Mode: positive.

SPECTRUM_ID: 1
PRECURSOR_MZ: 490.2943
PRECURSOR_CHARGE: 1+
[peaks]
mz=95.086 int=15 id=C7H11+
mz=107.049 int=100 id=C7H7O+
mz=109.101 int=16 id=C8H13+
mz=119.086 int=19 id=C9H11+
mz=133.101 int=15 id=C10H13+
mz=147.117 int=16 id=C11H15+
mz=187.148 int=17 id=C14H19+
mz=217.086 int=20 id=C13H13O3+
mz=229.195 int=12 id=C17H25+
mz=241.195 int=20 id=C18H25+
mz=255.211 int=20 id=C19H27+
mz=257.226 int=44 id=C19H29+
mz=283.206 int=21 id=C20H27O+
mz=339.194 int=13
mz=445.274 int=30 id=C30H37O3+ loss of CH3NO
mz=472.288 int=18
mz=473.269 int=42 id=C31H37O4+ loss of NH3
mz=490.296 int=53 id=C31H40NO4+ (precursor)
END
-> The ion is C31H40NO4+. Confidence 0.99. Eluted at 6.7 min.

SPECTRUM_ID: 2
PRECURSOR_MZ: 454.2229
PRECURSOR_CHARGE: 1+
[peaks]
mz=69.070 int=4 id=C5H9+
mz=81.070 int=4
mz=95.086 int=5 id=C7H11+
mz=105.070 int=13 id=C8H9+
mz=107.049 int=4 id=C7H7O+
mz=107.086 int=4 id=C8H11+
mz=109.101 int=4
mz=119.086 int=12 id=C9H11+
mz=133.101 int=7 id=C10H13+
mz=147.117 int=7 id=C11H15+
mz=173.132 int=4
mz=175.039 int=4 id=C10H7O3+
mz=175.148 int=100 id=C13H19+
mz=176.152 int=8
mz=179.068 int=4
mz=217.159 int=23 id=C15H21O+
mz=436.210 int=9
mz=454.218 int=14 id=C26H32NO6+ (precursor)
END
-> The ion is C26H32NO6+. Confidence 0.96. Eluted at 6.8 min.

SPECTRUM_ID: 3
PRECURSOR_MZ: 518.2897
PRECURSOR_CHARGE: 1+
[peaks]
mz=107.049 int=35 id=C7H7O+
mz=119.086 int=23 id=C9H11+
mz=135.080 int=37 id=C9H11O+
mz=157.101 int=10 id=C12H13+
mz=171.117 int=18 id=C13H15+
mz=209.117 int=36 id=C12H17O3+
mz=227.179 int=26 id=C17H23+
mz=229.195 int=58 id=C17H25+
mz=251.164 int=18 id=C15H23O3+
mz=255.174 int=100 id=C18H23O+
mz=256.178 int=11
mz=361.216 int=11 id=C25H29O2+
mz=456.264 int=15
mz=472.284 int=19 id=C31H38NO3+ loss of CH2O2
mz=490.295 int=10 id=C31H40NO4+ loss of CO
mz=500.279 int=59 id=C32H38NO4+ loss of H2O
mz=501.276 int=18
mz=518.295 int=14 id=C32H40NO5+ (precursor)
END
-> The ion is C32H40NO5+. Confidence 0.99. Eluted at 6.8 min.

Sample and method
Species: Alternaria
MS platform: Q Exactive
Preparation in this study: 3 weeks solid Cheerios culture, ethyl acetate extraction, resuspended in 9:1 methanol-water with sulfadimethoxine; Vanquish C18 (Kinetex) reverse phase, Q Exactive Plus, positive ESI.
This injection: extract: ethyl acetate; time: 3 weeks; material: fungal culture extract; method: C18 reverse phase, positive ESI, Q Exactive
Study: Chemical and Genetic Fungal Diversity
